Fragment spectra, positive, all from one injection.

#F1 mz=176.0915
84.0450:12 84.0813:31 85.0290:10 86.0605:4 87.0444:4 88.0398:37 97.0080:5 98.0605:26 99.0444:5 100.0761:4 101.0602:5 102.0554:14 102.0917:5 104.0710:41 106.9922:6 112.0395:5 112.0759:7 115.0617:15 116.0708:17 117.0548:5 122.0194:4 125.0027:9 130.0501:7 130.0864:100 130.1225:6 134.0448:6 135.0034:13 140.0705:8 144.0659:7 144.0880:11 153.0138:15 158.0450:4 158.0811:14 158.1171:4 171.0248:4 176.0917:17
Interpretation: Fragment formulas: 130.0864 C6H12NO2+, 104.0710 C4H10NO2+, 88.0398 C3H6NO2+, 84.0813 C5H10N+. Likely formula C7H13NO4 ([M+H]+, ion C7H14NO4+). (p = 0.95). Elutes at 51 s.

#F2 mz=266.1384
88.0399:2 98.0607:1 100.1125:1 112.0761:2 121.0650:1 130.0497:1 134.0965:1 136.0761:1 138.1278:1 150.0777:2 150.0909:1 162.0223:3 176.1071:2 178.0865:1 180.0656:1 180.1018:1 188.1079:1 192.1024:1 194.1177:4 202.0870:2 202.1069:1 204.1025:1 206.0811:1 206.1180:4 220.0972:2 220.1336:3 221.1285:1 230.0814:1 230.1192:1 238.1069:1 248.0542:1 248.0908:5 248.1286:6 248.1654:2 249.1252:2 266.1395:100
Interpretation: Fragment formulas: 248.1286 C14H18NO3+, 220.1336 C13H18NO2+, 206.1180 C12H16NO2+, 194.1177 C11H16NO2+. Ion formula C14H20NO4+; adduct and structure open. (p = 0.99). Elutes at 65 s.

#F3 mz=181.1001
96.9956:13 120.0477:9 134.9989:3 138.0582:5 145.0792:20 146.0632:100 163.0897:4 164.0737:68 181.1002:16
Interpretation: Peaks explained: 164.0737 C6H14NO2S+, 146.0632 C6H12NOS+, 145.0792 C6H13N2S+, 138.0582 C4H12NO2S+, 120.0477 C4H10NOS+. Likely formula C6H16N2O2S ([M+H]+, ion C6H17N2O2S+). (p = 0.77). Elutes at 32 s.

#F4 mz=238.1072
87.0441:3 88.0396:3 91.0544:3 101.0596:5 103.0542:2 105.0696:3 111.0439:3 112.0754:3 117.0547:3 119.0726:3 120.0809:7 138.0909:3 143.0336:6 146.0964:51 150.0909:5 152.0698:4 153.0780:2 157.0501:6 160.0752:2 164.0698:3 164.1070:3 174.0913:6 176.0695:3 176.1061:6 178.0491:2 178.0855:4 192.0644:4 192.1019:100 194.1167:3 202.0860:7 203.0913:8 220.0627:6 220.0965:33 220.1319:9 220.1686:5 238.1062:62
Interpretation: Assigned ions: 220.0965 C12H14NO3+, 192.1019 C11H14NO2+, 146.0964 C10H12N+. Likely formula C12H15NO4 ([M+H]+, ion C12H16NO4+). (p = 0.97). Elutes at 122 s.

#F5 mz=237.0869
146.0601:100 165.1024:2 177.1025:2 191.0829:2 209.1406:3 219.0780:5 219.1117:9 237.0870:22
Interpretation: Ion formula C11H13N2O4+; adduct and structure open. (p = 0.99). Elutes at 58 s.
Possible structures for C11H12N2O4 [M+H]+ (probability): 3-(3-hydroxy-2-oxo-2,3-dihydro-1H-indol-3-yl)-alanine, NC(CC1(O)C(=O)Nc2ccccc21)C(=O)O 34%; O=C(O)C(Cc1c[nH]c2ccc(O)cc12)NO 6%; Formylkynurenine, NC(CC(=O)c1ccccc1NC=O)C(=O)O 4%; none of these 56%

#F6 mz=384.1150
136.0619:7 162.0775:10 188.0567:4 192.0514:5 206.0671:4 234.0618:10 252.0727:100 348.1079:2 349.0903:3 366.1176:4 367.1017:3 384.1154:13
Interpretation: [M+H]+ of S-N6-succinyladenosine (C14H17N5O8); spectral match. O=C(O)CC(Nc1ncnc2c1ncn2C1OC(CO)C(O)C1O)C(=O)O. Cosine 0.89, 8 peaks. Elutes at 122 s.

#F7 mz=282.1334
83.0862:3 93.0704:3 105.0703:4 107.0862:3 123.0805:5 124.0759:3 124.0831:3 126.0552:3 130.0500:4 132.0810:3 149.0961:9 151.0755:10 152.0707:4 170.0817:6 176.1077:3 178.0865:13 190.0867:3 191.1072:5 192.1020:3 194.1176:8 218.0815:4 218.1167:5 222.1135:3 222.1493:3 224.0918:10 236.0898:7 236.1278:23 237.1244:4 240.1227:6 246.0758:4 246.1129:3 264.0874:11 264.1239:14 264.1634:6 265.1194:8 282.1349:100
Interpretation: Likely formula C14H19NO5 ([M+H]+, ion C14H20NO5+). (p = 0.92). Elutes at 119 s.

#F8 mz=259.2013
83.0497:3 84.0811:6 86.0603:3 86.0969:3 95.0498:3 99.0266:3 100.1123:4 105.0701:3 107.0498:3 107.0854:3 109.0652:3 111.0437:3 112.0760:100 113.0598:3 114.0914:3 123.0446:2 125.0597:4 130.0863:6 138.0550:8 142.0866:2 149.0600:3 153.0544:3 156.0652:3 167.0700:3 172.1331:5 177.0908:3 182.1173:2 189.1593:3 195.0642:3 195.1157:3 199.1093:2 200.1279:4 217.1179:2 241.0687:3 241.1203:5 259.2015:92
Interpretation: Peaks explained: 138.0550 C7H8NO2+, 130.0863 C6H12NO2+, 112.0760 C6H10NO+. Ion formula C13H27N2O3+; adduct and structure open. (p = 0.98). Elutes at 90 s.

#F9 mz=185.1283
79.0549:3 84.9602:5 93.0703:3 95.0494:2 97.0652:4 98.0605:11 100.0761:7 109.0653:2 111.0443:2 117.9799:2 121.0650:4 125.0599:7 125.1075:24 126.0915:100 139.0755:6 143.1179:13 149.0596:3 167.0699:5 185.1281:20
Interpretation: Ion formula C9H17N2O2+; adduct and structure open. (p = 0.99). Elutes at 117 s.

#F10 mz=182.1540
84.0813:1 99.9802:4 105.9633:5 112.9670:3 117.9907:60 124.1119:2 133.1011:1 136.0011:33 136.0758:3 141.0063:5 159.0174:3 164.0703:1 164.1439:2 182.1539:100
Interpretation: No confident match or formula. Elutes at 40 s.

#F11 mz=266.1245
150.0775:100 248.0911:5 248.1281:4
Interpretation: Likely formula C11H15N5O3 ([M+H]+, ion C11H16N5O3+). Likely class: Purine nucleosides. (p = 0.97). Elutes at 115 s.

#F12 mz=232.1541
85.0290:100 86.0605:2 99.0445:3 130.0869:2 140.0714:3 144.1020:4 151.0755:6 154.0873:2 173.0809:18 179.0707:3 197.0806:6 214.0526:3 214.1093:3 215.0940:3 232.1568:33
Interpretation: Fragment formulas: 173.0809 C8H13O4+, 151.0755 C9H11O2+, 144.1020 C7H14NO2+, 85.0290 C4H5O2+. Lipid: CAR 4:0 (C11H21NO4, [M+H]+). Elutes at 117 s.

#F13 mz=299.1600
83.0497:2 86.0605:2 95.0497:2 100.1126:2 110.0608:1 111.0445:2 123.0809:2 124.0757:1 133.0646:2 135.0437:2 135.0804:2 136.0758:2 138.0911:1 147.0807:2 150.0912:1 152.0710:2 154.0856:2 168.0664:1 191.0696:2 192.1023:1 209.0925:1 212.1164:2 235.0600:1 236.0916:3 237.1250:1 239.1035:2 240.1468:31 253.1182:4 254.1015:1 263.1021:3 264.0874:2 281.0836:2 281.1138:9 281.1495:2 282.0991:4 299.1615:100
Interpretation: Assigned ions: 281.1495 C14H21N2O4+, 253.1182 C12H17N2O4+, 236.0916 C12H14NO4+, 152.0710 C8H10NO2+, 111.0445 C6H7O2+, 100.1126 C6H14N+. Tentative composition C14H23N2O5+. (p = 0.62). Elutes at 58 s.

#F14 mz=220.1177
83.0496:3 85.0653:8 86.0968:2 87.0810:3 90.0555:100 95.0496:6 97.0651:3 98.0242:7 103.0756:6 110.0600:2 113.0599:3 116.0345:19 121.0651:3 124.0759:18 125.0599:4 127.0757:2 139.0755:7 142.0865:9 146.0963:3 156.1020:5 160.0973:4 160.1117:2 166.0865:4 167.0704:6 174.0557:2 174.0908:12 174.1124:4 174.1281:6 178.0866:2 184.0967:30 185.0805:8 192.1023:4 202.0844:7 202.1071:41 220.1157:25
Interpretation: Ion formula C9H18NO5+; adduct and structure open. (p = 1.00). Elutes at 108 s.

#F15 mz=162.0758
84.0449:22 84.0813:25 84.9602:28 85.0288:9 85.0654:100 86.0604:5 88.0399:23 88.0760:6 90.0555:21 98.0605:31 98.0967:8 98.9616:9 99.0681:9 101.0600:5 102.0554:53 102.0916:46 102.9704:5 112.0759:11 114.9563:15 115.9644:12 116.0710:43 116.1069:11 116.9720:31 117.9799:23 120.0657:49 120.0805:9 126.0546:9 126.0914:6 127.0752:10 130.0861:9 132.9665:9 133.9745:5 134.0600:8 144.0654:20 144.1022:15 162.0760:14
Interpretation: Ion formula C6H12NO4+; adduct and structure open. (p = 1.00). Elutes at 51 s.

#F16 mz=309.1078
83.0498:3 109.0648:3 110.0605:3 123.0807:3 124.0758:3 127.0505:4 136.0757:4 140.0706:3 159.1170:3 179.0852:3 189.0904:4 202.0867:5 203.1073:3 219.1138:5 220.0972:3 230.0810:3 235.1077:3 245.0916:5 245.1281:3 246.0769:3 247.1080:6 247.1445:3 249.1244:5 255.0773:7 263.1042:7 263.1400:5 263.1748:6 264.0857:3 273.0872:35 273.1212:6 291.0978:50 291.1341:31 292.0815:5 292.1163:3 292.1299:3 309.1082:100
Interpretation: Ion formula C14H17N2O6+; adduct and structure open. (p = 1.00). Elutes at 87 s.

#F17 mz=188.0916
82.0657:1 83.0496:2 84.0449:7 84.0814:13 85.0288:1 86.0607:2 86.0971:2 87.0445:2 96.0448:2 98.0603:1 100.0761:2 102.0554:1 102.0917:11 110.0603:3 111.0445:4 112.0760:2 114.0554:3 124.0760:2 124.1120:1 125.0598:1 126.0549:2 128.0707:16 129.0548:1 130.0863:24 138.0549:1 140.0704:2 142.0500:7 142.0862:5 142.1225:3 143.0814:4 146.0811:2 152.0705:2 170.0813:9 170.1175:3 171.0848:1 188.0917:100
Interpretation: Likely formula C8H13NO4 ([M+H]+, ion C8H14NO4+). (p = 0.77). Elutes at 52 s.

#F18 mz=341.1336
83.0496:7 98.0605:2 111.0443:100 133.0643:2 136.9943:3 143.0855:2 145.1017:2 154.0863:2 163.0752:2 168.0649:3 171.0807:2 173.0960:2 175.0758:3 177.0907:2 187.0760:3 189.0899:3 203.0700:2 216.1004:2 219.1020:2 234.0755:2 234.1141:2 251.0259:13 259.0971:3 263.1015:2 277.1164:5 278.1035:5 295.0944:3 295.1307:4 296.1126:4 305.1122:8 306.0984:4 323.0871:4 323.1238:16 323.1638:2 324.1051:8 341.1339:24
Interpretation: Fragments: 323.1238 C15H19N2O6+, 278.1035 C14H16NO5+, 111.0443 C6H7O2+, 83.0496 C5H7O+. Ion formula C15H21N2O7+; adduct and structure open. Likely class: Carboxylic acids and derivatives. (p = 0.99). Elutes at 82 s.
Possible structures for C15H20N2O7 [M+H]+ (probability): O=C(O)C(CC(=O)N1CCCC1C(=O)O)NCc1ccc(CO)o1 (in silico) 10%; none of these 90%

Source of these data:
Source given for the study: environmental samples
Instrument: Q Exactive
Method: C18 reverse phase, Q Exactive
Depth (m): 10
Material: seawater dissolved organic matter
Extract: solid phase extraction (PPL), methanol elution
Setting: nearshore
Dataset: DOM samples from Aruba 2019
